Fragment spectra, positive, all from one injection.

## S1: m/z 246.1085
55.055 6% (C4H7+ (loss of C5H9N3O5))
70.065 7% (C4H8N+ (loss of C5H8N2O5))
72.081 100% (C4H10N+ (loss of C5H6N2O5))
84.045 6% (C4H6NO+ (loss of C5H10N2O4))
84.081 16% (C5H10N+ (loss of C4H6N2O5))
86.097 30% (C5H12N+ (loss of C4H4N2O5))
90.055 5% (C3H8NO2+ (loss of C6H8N2O3))
116.071 6% (C5H10NO2+ (loss of C4H6N2O3))
130.050 10% (C5H8NO3+ (loss of C4H8N2O2))
132.077 24% (C4H10N3O2+ (loss of C5H6O3))
133.061 10% (C4H9N2O3+ (loss of C5H7NO2))
140.082 4% (C6H10N3O+ (loss of C3H6O4))
147.077 4% (C5H11N2O3+ (loss of C4H5NO2))
148.061 33% (C5H10NO4+ (loss of C4H6N2O))
186.088 22% (C7H12N3O3+ (loss of C2H4O2))
228.098 4% (C9H14N3O4+ (loss of H2O))
229.119 5%
246.108 94% (precursor)
Which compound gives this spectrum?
The ion is C9H16N3O5+. Retention 0.3 min.

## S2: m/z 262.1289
60.081 23% (C3H10N+)
84.081 30% (C5H10N+ (loss of C6H10O6))
85.029 100% (C4H5O2+ (loss of C7H15NO4))
85.084 11%
86.097 14% (C5H12N+ (loss of C6H8O6))
101.024 6% (C4H5O3+ (loss of C7H15NO3))
103.039 8% (C4H7O3+ (loss of C7H13NO3))
129.103 7%
130.087 6% (C6H12NO2+ (loss of C5H8O4))
144.102 7% (C7H14NO2+ (loss of C4H6O4))
156.077 6%
159.113 9%
174.103 8%
202.098 6%
203.056 8% (C8H11O6+ (loss of C3H9N))
244.118 13% (C11H18NO5+ (loss of H2O))
246.088 43%
262.129 92% (precursor)
What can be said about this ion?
[M+H]+ of CAR 4:1;O2, C11H19NO6 (rule-based lipid annotation). Retention 0.3 min.

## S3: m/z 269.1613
70.065 7% (C4H8N+ (loss of C8H13N3O3))
84.081 6% (C5H10N+ (loss of C7H11N3O3))
85.065 5% (C5H9O+ (loss of C7H12N4O2))
86.097 16% (C5H12N+ (loss of C7H9N3O3))
110.072 79% (C5H8N3+ (loss of C7H13NO3))
111.075 5%
116.071 4% (C5H10NO2+ (loss of C7H11N3O))
132.102 13% (C6H14NO2+ (loss of C6H7N3O))
136.062 6%
136.076 6% (C8H10NO+ (loss of C4H11N3O2))
137.046 100% (C5H5N4O+ (loss of C7H16O2))
138.043 5%
138.050 17%
140.035 18% (C6H6NO3+ (loss of C6H15N3))
156.077 7% (C6H10N3O2+ (loss of C6H11NO))
223.155 8% (C11H19N4O+ (loss of CH2O2))
251.151 7% (C12H19N4O2+ (loss of H2O))
269.161 16% (precursor)
Annotation?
Likely formula C12H20N4O3 ([M+H]+, ion C12H21N4O3+). Class: Carboxylic acids and derivatives. Retention 0.3 min.
Ranked candidates for C12H20N4O3 [M+H]+: Histidinyl-Isoleucine, CCC(C)C(NC(=O)C(N)Cc1c[nH]cn1)C(=O)O: 0.12; Histidinyl-Leucine, CC(C)CC(NC(=O)C(N)Cc1c[nH]cn1)C(=O)O: 0.10; not listed: 0.78

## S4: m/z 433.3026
70.066 6% (C4H8N+)
72.081 100% (C4H10N+)
73.084 5%
74.060 4% (C3H8NO+)
84.045 5% (C4H6NO+)
84.081 10% (C5H10N+)
86.097 14% (C5H12N+)
102.055 7% (C4H8NO2+)
110.072 9% (C5H8N3+)
116.071 4%
118.086 8% (C5H12NO2+)
129.103 6% (C6H13N2O+)
130.087 4%
171.150 4% (C9H19N2O+)
215.139 4%
217.155 66% (C10H21N2O3+)
218.159 10%
227.103 3%
Which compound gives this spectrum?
The ion is C20H41N4O6+. Retention 0.5 min.

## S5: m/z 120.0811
91.054 2% (C7H7+ (loss of CH3N))
93.070 7% (C7H9+ (loss of HCN))
95.049 1%
103.054 21% (C8H7+ (loss of NH3))
104.058 2%
120.081 100% (precursor)
What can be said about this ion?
The ion is C8H10N+. Retention 0.5 min.

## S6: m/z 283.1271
70.066 20% (C4H8N+)
72.081 25% (C4H10N+)
73.085 7%
84.045 7% (C4H6NO+ (loss of C7H14NNaO4))
84.081 13% (C5H10N+ (loss of C6H10NNaO5))
86.097 9% (C5H12N+ (loss of C6H8NNaO5))
110.072 21%
123.079 7%
128.071 7% (C6H10NO2+ (loss of C5H10NNaO3))
136.076 15% (C8H10NO+ (loss of C3H10NNaO4))
137.080 7%
152.032 25% (C5H7NNaO3+ (loss of C6H13NO2))
154.084 7% (C6H13NNaO2+ (loss of C5H7NO3))
169.061 9% (C7H9N2O3+ (loss of C4H11NaO2))
170.043 43% (C5H9NNaO4+ (loss of C6H11NO))
195.114 12% (C10H15N2O2+ (loss of CH5NaO3))
197.129 9% (C10H17N2O2+ (loss of CH3NaO3))
283.128 100% (precursor)
What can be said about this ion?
Likely formula C11H20N2O5 ([M+Na]+, ion C11H20N2NaO5+). Class: Carboxylic acids and derivatives. Retention 0.6 min.

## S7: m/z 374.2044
70.065 40% (C4H8N+)
72.081 22% (C4H10N+)
84.045 31% (C4H6NO+)
84.081 40% (C5H10N+)
86.097 100% (C5H12N+)
87.055 43% (C3H7N2O+)
101.071 16% (C4H9N2O+)
115.050 14% (C4H7N2O2+)
129.102 18% (C6H13N2O+)
130.087 16% (C6H12NO2+)
132.077 55% (C4H10N3O2+)
132.102 17% (C6H14NO2+)
147.077 15% (C5H11N2O3+)
226.082 35% (C9H12N3O4+ (loss of C6H16N2O2))
243.109 35% (C9H15N4O4+ (loss of C6H13NO2))
294.145 19% (C14H20N3O4+ (loss of CH8N2O2))
315.146 20%
339.167 14% (C15H23N4O5+ (loss of H2O + NH3))
Identity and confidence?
Likely formula C15H27N5O6 ([M+H]+, ion C15H28N5O6+). Retention 0.7 min.
Ranked candidates for C15H27N5O6 [M+H]+: Asn-Gln-Ile, CCC(C)C(NC(=O)C(CCC(N)=O)NC(=O)C(N)CC(N)=O)C(=O)O: 0.08; Asn-Gln-Leu, CC(C)CC(NC(=O)C(CCC(N)=O)NC(=O)C(N)CC(N)=O)C(=O)O: 0.07; not listed: 0.85

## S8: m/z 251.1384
60.045 51% (C2H6NO+ (loss of C11H13NO2))
69.070 4% (C5H9+ (loss of C8H10N2O3))
80.050 21%
84.081 7% (C5H10N+ (loss of C8H9NO3))
86.097 7% (C5H12N+ (loss of C8H7NO3))
120.081 67% (C8H10N+ (loss of C5H9NO3))
138.053 12%
140.069 29%
148.113 8% (C10H14N+ (loss of C3H5NO3))
154.084 21%
166.087 100% (C9H12NO2+ (loss of C4H7NO))
207.113 24% (C11H15N2O2+ (loss of C2H4O))
211.941 5%
225.005 5%
229.928 5%
234.113 5%
235.108 7% (C12H15N2O3+ (loss of CH4))
251.139 60% (precursor)
Annotation?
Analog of Ser-phe (NC(CO)C(=O)NC(Cc1ccccc1)C(=O)O); mass difference -1.9793, +CH2 -O. That gives C13H18N2O3 ([M+H]+). The formula is firmer than the structure. Retention 0.9 min.

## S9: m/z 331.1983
70.066 12% (C4H8N+)
72.081 100% (C4H10N+)
84.081 16% (C5H10N+)
86.097 80% (C5H12N+)
132.103 12% (C6H14NO2+ (loss of C8H13N3O3))
141.103 10% (C7H13N2O+ (loss of C7H14N2O4))
154.098 8% (C7H12N3O+ (loss of C7H15NO4))
155.082 7% (C7H11N2O2+ (loss of C7H16N2O3))
169.098 8% (C8H13N2O2+ (loss of C6H14N2O3))
185.165 43% (C10H21N2O+ (loss of C4H6N2O4))
186.124 56% (C8H16N3O2+ (loss of C6H11NO3))
201.125 8% (C9H17N2O3+ (loss of C5H10N2O2))
203.024 12%
213.160 18% (C11H21N2O2+ (loss of C3H6N2O3))
214.119 15% (C9H16N3O3+ (loss of C5H11NO2))
215.140 8% (C10H19N2O3+ (loss of C4H8N2O2))
257.095 20%
268.892 7%
Identity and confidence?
Likely formula C14H26N4O5 ([M+H]+, ion C14H27N4O5+). Retention 0.9 min.

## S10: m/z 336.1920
57.070 7% (C4H9+)
67.055 4% (C5H7+)
72.081 4% (C4H10N+)
84.081 54% (C5H10N+)
85.065 11% (C5H9O+)
85.084 3%
86.097 6% (C5H12N+)
102.092 9% (C5H12NO+)
120.081 4% (C8H10N+)
123.056 13% (C6H7N2O+)
130.087 67% (C6H12NO2+)
131.090 5%
159.113 7% (C7H15N2O2+ (loss of C10H11NO2))
214.144 8% (C11H20NO3+ (loss of C6H6N2O))
234.124 3% (C12H16N3O2+ (loss of C5H10O2))
253.001 2%
271.012 3%
336.192 100% (precursor)
Identity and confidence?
Likely formula C17H25N3O4 ([M+H]+, ion C17H26N3O4+). Retention 0.9 min.

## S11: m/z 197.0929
84.081 21% (C5H10N+ (loss of C4H3NO3))
87.044 10% (C4H7O2+ (loss of C5H6N2O))
87.055 13% (C3H7N2O+ (loss of C6H6O2))
106.992 11%
111.985 10%
134.097 45%
136.076 100% (C8H10NO+ (loss of CH3NO2))
137.080 13%
151.087 13% (C8H11N2O+ (loss of CH2O2))
154.087 38% (C8H12NO2+ (loss of HNCO))
155.071 16% (C8H11O3+ (loss of CH2N2))
155.975 21%
158.003 10%
162.055 17% (C9H8NO2+ (loss of H2O + NH3))
179.082 19% (C9H11N2O2+ (loss of H2O))
180.066 10% (C9H10NO3+ (loss of NH3))
180.114 51%
197.092 21% (precursor)
Annotation?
The ion is C9H13N2O3+. Retention 1.1 min.

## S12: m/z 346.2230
72.081 3%
81.070 5% (C6H9+)
84.081 9% (C5H10N+)
86.097 5% (C5H12N+)
91.888 3%
102.092 100% (C5H12NO+)
103.095 4%
123.117 16% (C9H15+)
128.107 4%
129.103 4%
136.076 18% (C8H10NO+)
137.079 5%
145.050 5% (C6H9O4+)
167.082 14%
273.124 7%
301.120 4%
346.223 38% (precursor)
Annotation?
Likely formula C17H31NO6 ([M+H]+, ion C17H32NO6+). Retention 1.2 min.
Ranked candidates for C17H31NO6 [M+H]+: CC1(C)CC(OC(=O)CCC(=O)OCCO)CC(C)(C)N1CCO (in silico): 0.16; CC1(C)CC(OCCOC(=O)CCC(=O)O)CC(C)(C)N1CCO (in silico): 0.05; not listed: 0.79

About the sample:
Species: Homo sapiens
Instrument: Q Exactive
Run details: extract: methanol-water (1:1); treatment: omnivore diet; material form: aqueous; material: feces; method: Q Exactive, C18 reverse phase, positive mode
Data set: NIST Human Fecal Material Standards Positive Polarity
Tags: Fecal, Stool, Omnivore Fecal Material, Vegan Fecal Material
